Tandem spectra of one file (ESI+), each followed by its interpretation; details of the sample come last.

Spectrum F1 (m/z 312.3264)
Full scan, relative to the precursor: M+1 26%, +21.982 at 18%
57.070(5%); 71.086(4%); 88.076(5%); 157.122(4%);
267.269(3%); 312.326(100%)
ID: Composition C20H42NO+; not identified further. Eluted at 361 s. Energy setting: 30.
Chance of each structure for C20H41NO [M+H]+: 4-hexadecylmorpholine, CCCCCCCCCCCCCCCCN1CCOCC1 44%; Icosanamide, CCCCCCCCCCCCCCCCCCCC(N)=O 13%; N-octadecylacetamide, CCCCCCCCCCCCCCCCCCNC(C)=O 5%; none of these 38%
Fragment ions: 57.070 C4H9+; 71.086 C5H11+; 88.076 C4H10NO+; 267.269 C18H35O+ (C2H7N lost); 312.326 C20H42NO+ (precursor)

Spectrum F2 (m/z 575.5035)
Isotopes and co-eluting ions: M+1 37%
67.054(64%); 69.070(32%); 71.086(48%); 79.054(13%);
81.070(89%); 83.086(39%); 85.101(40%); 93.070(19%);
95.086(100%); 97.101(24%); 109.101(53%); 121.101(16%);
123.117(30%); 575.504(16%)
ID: Composition C37H67O4+; not identified further. Class: Glycerolipids. Eluted at 361 s. Energy setting: 30.
Fragment ions: 67.054 C5H7+; 69.070 C5H9+; 71.086 C5H11+; 79.054 C6H7+; 81.070 C6H9+; 83.086 C6H11+; 85.101 C6H13+; 93.070 C7H9+; 95.086 C7H11+; 97.101 C7H13+; 109.101 C8H13+; 121.101 C9H13+; 123.117 C9H15+; 575.504 C37H67O4+ (precursor)

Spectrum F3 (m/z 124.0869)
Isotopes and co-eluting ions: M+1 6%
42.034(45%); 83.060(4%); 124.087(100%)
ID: Likely formula C6H9N3 ([M+H]+, ion C6H10N3+). Eluted at 362 s. Energy setting: 30.
Chance of each structure for C6H9N3 [M+H]+: 2,4,6-trimethyl-1,3,5-triazine, Cc1nc(C)nc(C)n1 43%; 3,3'-Iminobispropanenitrile, N#CCCNCCC#N 10%; 2,5-dimethylpyrimidin-4-amine, Cc1ncc(C)c(N)n1 3%; none of these 44%
Fragment ions: 42.034 C2H4N+ (C4H6N2 lost); 83.060 C4H7N2+ (C2H3N lost); 124.087 C6H10N3+ (precursor)

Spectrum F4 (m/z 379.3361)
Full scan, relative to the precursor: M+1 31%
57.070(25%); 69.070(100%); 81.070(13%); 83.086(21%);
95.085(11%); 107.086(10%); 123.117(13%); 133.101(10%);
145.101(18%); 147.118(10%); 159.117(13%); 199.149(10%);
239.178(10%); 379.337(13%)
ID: Composition C28H43+; not identified further. Class: Steroids and steroid derivatives. Eluted at 362 s. Energy setting: 30.
Chance of each structure: Ergosterol, CC(C)C(C)C=CC(C)C1CCC2C3=CC=C4CC(O)CCC4(C)C3CCC21C as [M+H-H2O]+ 26%; CC(C)C(C)C=CC(C)C1CCC2C3C(O)C=C4CC(O)CCC4(C)C3CCC12C as [M+H-2H2O]+ 8%; CC1=C(C=CC2=CCCC3(C)C2CCC3C(C)C=CC(C)C(C)C)CC(O)CC1 as [M+H-H2O]+ 4%; ergosta-7,22-diene-3beta,6beta-diol, CC(C)C(C)C=CC(C)C1CCC2C3=CC(O)C4CC(O)CCC4(C)C3CCC21C as [M+H-2H2O]+ 3%; none of these 59%
Fragment ions: 57.070 C4H9+; 69.070 C5H9+; 81.070 C6H9+; 83.086 C6H11+; 95.085 C7H11+; 107.086 C8H11+; 123.117 C9H15+; 133.101 C10H13+; 145.101 C11H13+; 147.118 C11H15+; 159.117 C12H15+; 199.149 C15H19+; 379.337 C28H43+ (precursor)

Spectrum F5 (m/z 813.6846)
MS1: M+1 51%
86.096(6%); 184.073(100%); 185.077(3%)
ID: Fragments are those of a sphingomyelin. Mass fits SM 42:2;O2, C47H93N2O6P, as [M+H]+. Eluted at 363 s. Energy setting: 30.
Fragment ions: 86.096 C5H12N+; 184.073 C5H15NO4P+

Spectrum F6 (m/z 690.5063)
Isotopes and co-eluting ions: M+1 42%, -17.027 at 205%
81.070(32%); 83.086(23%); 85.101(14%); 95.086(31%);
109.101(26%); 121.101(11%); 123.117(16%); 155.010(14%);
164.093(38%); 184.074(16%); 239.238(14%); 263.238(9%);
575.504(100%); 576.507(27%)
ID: Composition C37H73NO8P+; not identified further. Class: Glycerophospholipids. Eluted at 363 s. Energy setting: 30.
Fragment ions: 81.070 C6H9+; 83.086 C6H11+; 85.101 C6H13+; 95.086 C7H11+; 109.101 C8H13+; 121.101 C9H13+; 123.117 C9H15+; 155.010 C3H8O5P+; 184.074 C5H15NO4P+; 239.238 C16H31O+

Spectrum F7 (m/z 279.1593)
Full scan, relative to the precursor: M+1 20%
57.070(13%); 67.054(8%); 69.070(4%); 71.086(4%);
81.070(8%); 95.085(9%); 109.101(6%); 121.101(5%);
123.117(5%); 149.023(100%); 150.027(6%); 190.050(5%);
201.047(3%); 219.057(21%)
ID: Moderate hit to Dibutyl phthalate, CCCCOC(=O)c1ccccc1C(=O)OCCCC; C16H22O4 as [M+H]+. The formula is firmer than the structure. Could also be Diisobutyl phthalate (CC(C)COC(=O)c1ccccc1C(=O)OCC(C)C). Class: Benzenoids / Benzene and substituted derivatives. Eluted at 364 s. Energy setting: 30.
Fragment ions: 57.070 C4H9+; 67.054 C5H7+; 69.070 C5H9+; 81.070 C6H9+; 95.085 C7H11+; 109.101 C8H13+; 121.101 C9H13+; 123.117 C9H15+; 149.023 C8H5O3+

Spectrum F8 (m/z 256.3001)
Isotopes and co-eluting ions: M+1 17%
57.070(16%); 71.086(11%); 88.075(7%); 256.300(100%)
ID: Composition C17H38N+; not identified further. Class: Organonitrogen compounds. Eluted at 364 s. Energy setting: 30.
Chance of each structure for C17H37N [M+H]+: 14-methylhexadecan-1-amine, CCC(C)CCCCCCCCCCCCCN 25%; heptadecan-1-amine, CCCCCCCCCCCCCCCCCN 6%; none of these 69%
Fragment ions: 57.070 C4H9+; 71.086 C5H11+; 256.300 C17H38N+ (precursor)

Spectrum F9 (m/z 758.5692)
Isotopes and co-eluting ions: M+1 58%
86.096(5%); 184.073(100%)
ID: phosphatidylcholine; PC 34:2; C42H80NO8P; [M+H]+. Only the total of carbons and double bonds is known. Eluted at 364 s. Energy setting: 30.
Fragment ions: 86.096 C5H12N+; 184.073 C5H15NO4P+

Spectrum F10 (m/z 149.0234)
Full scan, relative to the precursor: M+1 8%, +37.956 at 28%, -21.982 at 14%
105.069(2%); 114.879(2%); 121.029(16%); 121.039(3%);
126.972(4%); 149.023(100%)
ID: Composition C8H5O3+; not identified further. May be an in-source fragment. Eluted at 364 s. Energy setting: 30.
Fragment ions: 121.029 C7H5O2+ (CO lost); 149.023 C8H5O3+ (precursor)

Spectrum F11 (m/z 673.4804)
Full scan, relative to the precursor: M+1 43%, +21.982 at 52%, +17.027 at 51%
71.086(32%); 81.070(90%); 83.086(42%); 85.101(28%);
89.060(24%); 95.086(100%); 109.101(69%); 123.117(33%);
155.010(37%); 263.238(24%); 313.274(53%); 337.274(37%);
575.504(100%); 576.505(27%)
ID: Likely formula C37H69O8P ([M+H]+, ion C37H70O8P+). Class: Glycerophospholipids. Eluted at 364 s. Energy setting: 30.
Fragment ions: 71.086 C5H11+; 81.070 C6H9+; 83.086 C6H11+; 85.101 C6H13+; 95.086 C7H11+; 109.101 C8H13+; 123.117 C9H15+; 155.010 C3H8O5P+; 313.274 C19H37O3+; 337.274 C21H37O3+; 575.504 C37H67O4+ (H3PO4 lost)

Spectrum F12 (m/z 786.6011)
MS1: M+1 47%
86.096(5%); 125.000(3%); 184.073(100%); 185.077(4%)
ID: Composition C44H85NO8P+; not identified further. Class: Glycerophospholipids. Eluted at 364 s. Energy setting: 30.
Fragment ions: 86.096 C5H12N+; 184.073 C5H15NO4P+

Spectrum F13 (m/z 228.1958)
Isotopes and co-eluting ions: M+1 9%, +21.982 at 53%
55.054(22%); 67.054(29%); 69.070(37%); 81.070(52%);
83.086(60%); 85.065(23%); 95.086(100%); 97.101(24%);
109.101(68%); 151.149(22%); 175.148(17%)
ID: Composition C13H26NO2+; not identified further. Eluted at 365 s. Energy setting: 30.
Fragment ions: 55.054 C4H7+; 67.054 C5H7+; 69.070 C5H9+; 81.070 C6H9+; 83.086 C6H11+; 85.065 C5H9O+; 95.086 C7H11+; 97.101 C7H13+; 109.101 C8H13+; 151.149 C11H19+ (C2H7NO2 lost); 175.148 C13H19+ (2 H2O + NH3 lost)

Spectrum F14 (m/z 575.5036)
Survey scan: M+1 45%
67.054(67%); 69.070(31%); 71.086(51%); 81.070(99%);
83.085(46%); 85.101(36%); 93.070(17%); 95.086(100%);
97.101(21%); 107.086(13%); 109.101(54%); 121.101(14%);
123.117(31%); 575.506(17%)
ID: Composition C37H67O4+; not identified further. Class: Glycerolipids. Eluted at 366 s. Energy setting: 30.
Fragment ions: 67.054 C5H7+; 69.070 C5H9+; 71.086 C5H11+; 81.070 C6H9+; 83.085 C6H11+; 85.101 C6H13+; 93.070 C7H9+; 95.086 C7H11+; 97.101 C7H13+; 107.086 C8H11+; 109.101 C8H13+; 121.101 C9H13+; 123.117 C9H15+; 575.506 C37H67O4+ (precursor)

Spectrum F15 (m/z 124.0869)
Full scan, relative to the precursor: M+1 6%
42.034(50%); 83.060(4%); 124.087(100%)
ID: Likely formula C6H9N3 ([M+H]+, ion C6H10N3+). Eluted at 366 s. Energy setting: 30.
Chance of each structure for C6H9N3 [M+H]+: 2,4,6-trimethyl-1,3,5-triazine, Cc1nc(C)nc(C)n1 43%; 3,3'-Iminobispropanenitrile, N#CCCNCCC#N 10%; 2,5-dimethylpyrimidin-4-amine, Cc1ncc(C)c(N)n1 3%; none of these 44%
Fragment ions: 42.034 C2H4N+ (C4H6N2 lost); 83.060 C4H7N2+ (C2H3N lost); 124.087 C6H10N3+ (precursor)

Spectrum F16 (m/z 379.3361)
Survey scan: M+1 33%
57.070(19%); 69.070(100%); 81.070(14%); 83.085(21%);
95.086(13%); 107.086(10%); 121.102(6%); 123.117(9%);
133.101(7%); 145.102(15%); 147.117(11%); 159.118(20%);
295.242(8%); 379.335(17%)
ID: Composition C28H43+; not identified further. Class: Steroids and steroid derivatives. Eluted at 367 s. Energy setting: 30.
Chance of each structure: Ergosterol, CC(C)C(C)C=CC(C)C1CCC2C3=CC=C4CC(O)CCC4(C)C3CCC21C as [M+H-H2O]+ 30%; CC1=C(C=CC2=CCCC3(C)C2CCC3C(C)C=CC(C)C(C)C)CC(O)CC1 as [M+H-H2O]+ 4%; 5alpha-ergosta-7,22-diene-3beta,5-diol, CC(C)C(C)C=CC(C)C1CCC2C3=CCC4(O)CC(O)CCC4(C)C3CCC21C as [M+H-2H2O]+ 4%; CC(C)C(C)C=CC(C)C1CCC2C3C(O)C=C4CC(O)CCC4(C)C3CCC12C as [M+H-2H2O]+ 4%; none of these 58%
Fragment ions: 57.070 C4H9+; 69.070 C5H9+; 81.070 C6H9+; 83.085 C6H11+; 95.086 C7H11+; 107.086 C8H11+; 121.102 C9H13+; 123.117 C9H15+; 133.101 C10H13+; 145.102 C11H13+; 147.117 C11H15+; 159.118 C12H15+; 295.242 C22H31+ (C6H12 lost); 379.335 C28H43+ (precursor)

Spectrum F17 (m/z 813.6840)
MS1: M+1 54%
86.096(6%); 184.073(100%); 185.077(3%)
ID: Lipid: SM 42:2;O2 (C47H93N2O6P, [M+H]+). Eluted at 367 s. Energy setting: 30.
Fragment ions: 86.096 C5H12N+; 184.073 C5H15NO4P+

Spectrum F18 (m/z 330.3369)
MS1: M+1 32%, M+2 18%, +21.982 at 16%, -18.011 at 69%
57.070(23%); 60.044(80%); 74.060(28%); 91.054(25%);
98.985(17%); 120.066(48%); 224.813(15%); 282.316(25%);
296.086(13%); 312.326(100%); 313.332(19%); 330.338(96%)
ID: Composition C20H44NO2+; not identified further. Eluted at 367 s. Energy setting: 30.
Chance of each structure: 18-(2-hydroxyethylamino)octadecan-7-ol, CCCCCCC(O)CCCCCCCCCCCNCCO as [M+H]+ 7%; eicosanoate, CCCCCCCCCCCCCCCCCCCC(=O)O as [M+NH4]+ 4%; none of these 89%
Fragment ions: 57.070 C4H9+; 60.044 C2H6NO+; 74.060 C3H8NO+; 282.316 C19H40N+ (CH4O2 lost); 312.326 C20H42NO+ (H2O lost); 330.338 C20H44NO2+ (precursor)

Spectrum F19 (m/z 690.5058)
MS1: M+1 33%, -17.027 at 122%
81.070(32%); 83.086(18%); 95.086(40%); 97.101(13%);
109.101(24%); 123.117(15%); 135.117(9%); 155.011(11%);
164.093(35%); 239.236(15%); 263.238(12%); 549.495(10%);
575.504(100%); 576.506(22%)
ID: Composition C37H73NO8P+; not identified further. Class: Glycerophospholipids. Eluted at 368 s. Energy setting: 30.
Fragment ions: 81.070 C6H9+; 83.086 C6H11+; 95.086 C7H11+; 97.101 C7H13+; 109.101 C8H13+; 123.117 C9H15+; 135.117 C10H15+; 155.011 C3H8O5P+; 239.236 C16H31O+; 263.238 C18H31O+

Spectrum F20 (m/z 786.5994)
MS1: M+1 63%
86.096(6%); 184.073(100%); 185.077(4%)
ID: Level 3: PC 36:2 | C44H84NO8P | [M+H]+. Eluted at 368 s. Energy setting: 30.
Fragment ions: 86.096 C5H12N+; 184.073 C5H15NO4P+

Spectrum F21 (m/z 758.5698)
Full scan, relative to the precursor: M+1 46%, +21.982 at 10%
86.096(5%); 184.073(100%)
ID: Level 3: PC 34:2 | C42H80NO8P | [M+H]+. Only the total of carbons and double bonds is known. Eluted at 368 s. Energy setting: 30.
Fragment ions: 86.096 C5H12N+; 184.073 C5H15NO4P+

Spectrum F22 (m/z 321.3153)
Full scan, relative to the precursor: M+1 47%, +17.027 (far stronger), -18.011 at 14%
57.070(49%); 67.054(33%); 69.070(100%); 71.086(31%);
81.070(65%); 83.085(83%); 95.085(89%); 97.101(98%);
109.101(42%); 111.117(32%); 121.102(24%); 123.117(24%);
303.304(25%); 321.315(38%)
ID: Composition C22H41O+; not identified further. Class: Fatty Acyls. Eluted at 369 s. Energy setting: 30.
Fragment ions: 57.070 C4H9+; 67.054 C5H7+; 69.070 C5H9+; 71.086 C5H11+; 81.070 C6H9+; 83.085 C6H11+; 95.085 C7H11+; 97.101 C7H13+; 109.101 C8H13+; 111.117 C8H15+; 121.102 C9H13+; 123.117 C9H15+; 303.304 C22H39+ (H2O lost); 321.315 C22H41O+ (precursor)

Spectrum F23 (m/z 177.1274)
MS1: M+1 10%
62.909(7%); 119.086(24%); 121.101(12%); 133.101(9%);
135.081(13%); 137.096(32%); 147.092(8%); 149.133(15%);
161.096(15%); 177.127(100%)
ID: Composition C12H17O+; not identified further. Eluted at 369 s. Energy setting: 30.
Fragment ions: 119.086 C9H11+ (C3H6O lost); 121.101 C9H13+ (C3H4O lost); 133.101 C10H13+ (C2H4O lost); 135.081 C9H11O+ (C3H6 lost); 137.096 C9H13O+ (C3H4 lost); 149.133 C11H17+ (CO lost); 161.096 C11H13O+ (CH4 lost); 177.127 C12H17O+ (precursor)

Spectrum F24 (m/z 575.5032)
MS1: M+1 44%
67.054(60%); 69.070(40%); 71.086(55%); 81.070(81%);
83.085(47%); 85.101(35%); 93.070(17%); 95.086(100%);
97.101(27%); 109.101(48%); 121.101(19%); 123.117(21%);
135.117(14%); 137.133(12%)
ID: Composition C37H67O4+; not identified further. Class: Glycerolipids. Eluted at 369 s. Energy setting: 30.
Fragment ions: 67.054 C5H7+; 69.070 C5H9+; 71.086 C5H11+; 81.070 C6H9+; 83.085 C6H11+; 85.101 C6H13+; 93.070 C7H9+; 95.086 C7H11+; 97.101 C7H13+; 109.101 C8H13+; 121.101 C9H13+; 123.117 C9H15+; 135.117 C10H15+; 137.133 C10H17+

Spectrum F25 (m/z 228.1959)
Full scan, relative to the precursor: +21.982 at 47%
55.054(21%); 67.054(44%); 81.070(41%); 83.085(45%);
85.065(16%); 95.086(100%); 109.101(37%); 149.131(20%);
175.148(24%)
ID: Composition C13H26NO2+; not identified further. Eluted at 369 s. Energy setting: 30.
Fragment ions: 55.054 C4H7+; 67.054 C5H7+; 81.070 C6H9+; 83.085 C6H11+; 85.065 C5H9O+; 95.086 C7H11+; 109.101 C8H13+; 175.148 C13H19+ (2 H2O + NH3 lost)

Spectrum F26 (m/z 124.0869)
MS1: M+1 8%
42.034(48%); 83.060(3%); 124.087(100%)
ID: Likely formula C6H9N3 ([M+H]+, ion C6H10N3+). Eluted at 370 s. Energy setting: 30.
Chance of each structure for C6H9N3 [M+H]+: 2,4,6-trimethyl-1,3,5-triazine, Cc1nc(C)nc(C)n1 43%; 3,3'-Iminobispropanenitrile, N#CCCNCCC#N 10%; 2,5-dimethylpyrimidin-4-amine, Cc1ncc(C)c(N)n1 3%; none of these 44%
Fragment ions: 42.034 C2H4N+ (C4H6N2 lost); 83.060 C4H7N2+ (C2H3N lost); 124.087 C6H10N3+ (precursor)

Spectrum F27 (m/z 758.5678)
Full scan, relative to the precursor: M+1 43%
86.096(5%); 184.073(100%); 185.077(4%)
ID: Fragments are those of a phosphatidylcholine. Mass fits PC 34:2, C42H80NO8P, as [M+H]+. Eluted at 370 s. Energy setting: 30.
Fragment ions: 86.096 C5H12N+; 184.073 C5H15NO4P+

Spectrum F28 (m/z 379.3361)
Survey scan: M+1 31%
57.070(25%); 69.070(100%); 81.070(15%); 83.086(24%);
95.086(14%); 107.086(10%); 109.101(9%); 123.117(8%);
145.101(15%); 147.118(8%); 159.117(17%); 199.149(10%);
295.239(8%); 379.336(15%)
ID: Composition C28H43+; not identified further. Class: Steroids and steroid derivatives. Eluted at 371 s. Energy setting: 30.
Chance of each structure: Ergosterol, CC(C)C(C)C=CC(C)C1CCC2C3=CC=C4CC(O)CCC4(C)C3CCC21C as [M+H-H2O]+ 26%; CC(C)C(C)C=CC(C)C1CCC2C3C(O)C=C4CC(O)CCC4(C)C3CCC12C as [M+H-2H2O]+ 8%; CC1=C(C=CC2=CCCC3(C)C2CCC3C(C)C=CC(C)C(C)C)CC(O)CC1 as [M+H-H2O]+ 4%; ergosta-7,22-diene-3beta,6beta-diol, CC(C)C(C)C=CC(C)C1CCC2C3=CC(O)C4CC(O)CCC4(C)C3CCC21C as [M+H-2H2O]+ 3%; none of these 59%
Fragment ions: 57.070 C4H9+; 69.070 C5H9+; 81.070 C6H9+; 83.086 C6H11+; 95.086 C7H11+; 107.086 C8H11+; 109.101 C8H13+; 123.117 C9H15+; 145.101 C11H13+; 147.118 C11H15+; 159.117 C12H15+; 199.149 C15H19+; 379.336 C28H43+ (precursor)

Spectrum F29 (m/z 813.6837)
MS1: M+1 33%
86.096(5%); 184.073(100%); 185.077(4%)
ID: Fragments are those of a sphingomyelin. Mass fits SM 42:2;O2, C47H93N2O6P, as [M+H]+. Eluted at 371 s. Energy setting: 30.
Fragment ions: 86.096 C5H12N+; 184.073 C5H15NO4P+

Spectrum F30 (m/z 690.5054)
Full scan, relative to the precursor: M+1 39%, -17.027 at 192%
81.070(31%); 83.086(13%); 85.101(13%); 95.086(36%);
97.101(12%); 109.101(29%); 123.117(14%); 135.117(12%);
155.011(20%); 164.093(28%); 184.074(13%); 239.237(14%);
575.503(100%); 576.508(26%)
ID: Composition C37H73NO8P+; not identified further. Class: Glycerophospholipids. Eluted at 372 s. Energy setting: 30.
Fragment ions: 81.070 C6H9+; 83.086 C6H11+; 85.101 C6H13+; 95.086 C7H11+; 97.101 C7H13+; 109.101 C8H13+; 123.117 C9H15+; 135.117 C10H15+; 155.011 C3H8O5P+; 164.093 C6H14NO4+; 184.074 C5H15NO4P+; 239.237 C16H31O+

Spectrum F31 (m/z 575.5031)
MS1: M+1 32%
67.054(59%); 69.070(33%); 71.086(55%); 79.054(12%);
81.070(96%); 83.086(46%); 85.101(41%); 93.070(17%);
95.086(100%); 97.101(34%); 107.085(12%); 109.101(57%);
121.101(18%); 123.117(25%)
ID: Composition C37H67O4+; not identified further. Class: Glycerolipids. Eluted at 372 s. Energy setting: 30.
Fragment ions: 67.054 C5H7+; 69.070 C5H9+; 71.086 C5H11+; 79.054 C6H7+; 81.070 C6H9+; 83.086 C6H11+; 85.101 C6H13+; 93.070 C7H9+; 95.086 C7H11+; 97.101 C7H13+; 107.085 C8H11+; 109.101 C8H13+; 121.101 C9H13+; 123.117 C9H15+

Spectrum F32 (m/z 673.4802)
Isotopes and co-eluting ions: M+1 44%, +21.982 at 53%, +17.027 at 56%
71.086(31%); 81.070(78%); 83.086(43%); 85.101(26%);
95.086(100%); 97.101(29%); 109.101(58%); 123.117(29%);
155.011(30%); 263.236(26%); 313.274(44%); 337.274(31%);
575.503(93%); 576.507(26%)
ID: Likely formula C37H69O8P ([M+H]+, ion C37H70O8P+). Class: Glycerophospholipids. Eluted at 372 s. Energy setting: 30.
Fragment ions: 71.086 C5H11+; 81.070 C6H9+; 83.086 C6H11+; 85.101 C6H13+; 95.086 C7H11+; 97.101 C7H13+; 109.101 C8H13+; 123.117 C9H15+; 155.011 C3H8O5P+; 263.236 C18H31O+; 313.274 C19H37O3+; 337.274 C21H37O3+; 575.503 C37H67O4+ (H3PO4 lost)

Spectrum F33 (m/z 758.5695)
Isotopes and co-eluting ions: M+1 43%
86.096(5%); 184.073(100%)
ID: phosphatidylcholine; PC 34:2; C42H80NO8P; [M+H]+. Eluted at 373 s. Energy setting: 30.
Fragment ions: 86.096 C5H12N+; 184.073 C5H15NO4P+

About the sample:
MS platform: Thermo Orbitrap Exploris 120
Method: positive ion mode
Group: thermophile
Treatment: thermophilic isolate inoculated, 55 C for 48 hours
Strain: isolate ER1
Material: sterilized milk culture
Sample: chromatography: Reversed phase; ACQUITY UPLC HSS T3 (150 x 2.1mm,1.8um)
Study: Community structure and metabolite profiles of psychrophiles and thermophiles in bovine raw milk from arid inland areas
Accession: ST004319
